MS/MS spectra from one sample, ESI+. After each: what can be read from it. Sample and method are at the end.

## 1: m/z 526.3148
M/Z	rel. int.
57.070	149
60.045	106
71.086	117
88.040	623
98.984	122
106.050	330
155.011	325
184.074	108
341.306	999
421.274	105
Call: [M+H]+ of C24H48NO9P. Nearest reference: LPS 18:0; the fit is partial. Branching and the place of the chain on the backbone are not determined. Class: lysophosphatidylserine. RT 7.6 min.
Peaks:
- 98.984 H4O4P+
- 106.050 C3H8NO3+
- 155.011 C3H8O5P+
- 184.074 C5H15NO4P+
- 341.306 C21H41O3+
- 421.274 C21H42O6P+

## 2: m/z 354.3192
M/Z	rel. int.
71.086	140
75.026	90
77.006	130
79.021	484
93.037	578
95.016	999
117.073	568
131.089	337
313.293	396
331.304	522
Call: No annotation. RT 8.2 min.

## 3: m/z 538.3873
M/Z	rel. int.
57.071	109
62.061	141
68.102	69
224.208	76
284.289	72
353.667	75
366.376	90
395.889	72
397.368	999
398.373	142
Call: Level 3: LPE 22:0 | C27H56NO7P | [M+H]+. Branching and the place of the chain on the backbone are not determined. RT 8.0 min.
Peaks:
- 57.071 C4H9+
- 62.061 C2H8NO+
- 397.368 C25H49O3+

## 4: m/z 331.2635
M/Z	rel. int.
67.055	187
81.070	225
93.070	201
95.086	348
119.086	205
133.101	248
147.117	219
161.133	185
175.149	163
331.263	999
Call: Composition C22H35O2+; not identified further. Class: Fatty Acyls. RT 7.8 min.
Peaks:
- 67.055 C5H7+
- 81.070 C6H9+
- 93.070 C7H9+
- 95.086 C7H11+
- 119.086 C9H11+
- 133.101 C10H13+
- 147.117 C11H15+
- 161.133 C12H17+
- 175.149 C13H19+
- 331.263 C22H35O2+ precursor

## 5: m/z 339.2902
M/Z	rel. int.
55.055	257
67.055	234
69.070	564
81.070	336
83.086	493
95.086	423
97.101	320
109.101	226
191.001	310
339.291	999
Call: Composition C21H39O3+; not identified further. Class: Glycerolipids. RT 7.9 min.
Peaks:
- 55.055 C4H7+
- 67.055 C5H7+
- 69.070 C5H9+
- 81.070 C6H9+
- 83.086 C6H11+
- 95.086 C7H11+
- 97.101 C7H13+
- 109.101 C8H13+
- 339.291 C21H39O3+ precursor

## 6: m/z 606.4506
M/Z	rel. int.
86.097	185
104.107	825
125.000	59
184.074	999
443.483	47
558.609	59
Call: Lipid: LPC 24:1 (C32H64NO7P, [M+H]+). RT 8.2 min.
Peaks:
- 86.097 C5H12N+
- 104.107 C5H14NO+
- 125.000 C2H6O4P+
- 184.074 C5H15NO4P+

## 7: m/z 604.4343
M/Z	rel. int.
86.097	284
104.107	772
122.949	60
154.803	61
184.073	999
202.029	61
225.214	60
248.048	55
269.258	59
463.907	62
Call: Fragments are those of a lysophosphatidylcholine. Mass fits LPC 24:2, C32H62NO7P, as [M+H]+. Double-bond position and branching are not determined. RT 7.7 min.
Peaks:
- 86.097 C5H12N+
- 104.107 C5H14NO+
- 184.073 C5H15NO4P+

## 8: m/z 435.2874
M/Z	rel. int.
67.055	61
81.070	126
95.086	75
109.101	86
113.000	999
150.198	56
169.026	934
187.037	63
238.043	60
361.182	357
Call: C22H44O6P+; most likely C22H43O6P as [M+H]+. No structure assigned. RT 7.6 min.
Peaks:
- 67.055 C5H7+
- 81.070 C6H9+
- 95.086 C7H11+
- 109.101 C8H13+
- 113.000 CH6O4P+
- 169.026 C4H10O5P+
- 187.037 C4H12O6P+
Structure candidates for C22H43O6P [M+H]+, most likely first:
- CCCCCCCCC=CCCCCCCC=COCC(O)COP(=O)(O)OC (in silico) (0.15)
- none of these (0.85)

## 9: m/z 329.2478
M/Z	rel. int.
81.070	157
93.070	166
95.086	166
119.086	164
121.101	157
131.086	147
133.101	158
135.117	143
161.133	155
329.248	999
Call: Composition C22H33O2+; not identified further. Class: Fatty Acyls. RT 7.6 min.
Peaks:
- 81.070 C6H9+
- 93.070 C7H9+
- 95.086 C7H11+
- 119.086 C9H11+
- 121.101 C9H13+
- 131.086 C10H11+
- 133.101 C10H13+
- 135.117 C10H15+
- 161.133 C12H17+
- 329.248 C22H33O2+ precursor

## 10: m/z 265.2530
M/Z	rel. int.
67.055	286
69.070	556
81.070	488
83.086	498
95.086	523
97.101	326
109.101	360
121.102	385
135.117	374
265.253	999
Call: Composition C18H33O+; not identified further. Class: Fatty Acyls. RT 7.7 min.
Peaks:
- 67.055 C5H7+
- 69.070 C5H9+
- 81.070 C6H9+
- 83.086 C6H11+
- 95.086 C7H11+
- 97.101 C7H13+
- 109.101 C8H13+
- 121.102 C9H13+
- 135.117 C10H15+
- 265.253 C18H33O+ precursor

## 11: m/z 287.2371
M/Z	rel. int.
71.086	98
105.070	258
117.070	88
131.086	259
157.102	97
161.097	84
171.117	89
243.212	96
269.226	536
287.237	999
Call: Composition C20H31O+; not identified further. RT 7.7 min.
Peaks:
- 71.086 C5H11+
- 105.070 C8H9+
- 117.070 C9H9+
- 131.086 C10H11+
- 157.102 C12H13+
- 161.097 C11H13O+
- 171.117 C13H15+
- 269.226 C20H29+
- 287.237 C20H31O+ precursor

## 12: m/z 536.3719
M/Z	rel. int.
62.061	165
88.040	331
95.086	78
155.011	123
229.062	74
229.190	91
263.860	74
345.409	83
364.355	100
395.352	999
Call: [M+H]+ of LPE 22:1, C27H54NO7P (rule-based lipid annotation). Double-bond position and branching are not determined. RT 7.5 min.
Peaks:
- 62.061 C2H8NO+
- 88.040 C3H6NO2+
- 95.086 C7H11+
- 155.011 C3H8O5P+
- 229.062 C10H14O4P+
- 395.352 C25H47O3+

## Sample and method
Source: Mus musculus
Mass spectrometer: Q Exactive
Study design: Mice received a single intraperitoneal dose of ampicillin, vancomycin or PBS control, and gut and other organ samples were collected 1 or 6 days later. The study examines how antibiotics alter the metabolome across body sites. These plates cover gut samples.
Extract: methanol-water (1:1)
Method: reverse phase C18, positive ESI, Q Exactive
Title: ABX 3D Mouse Plates 1-16
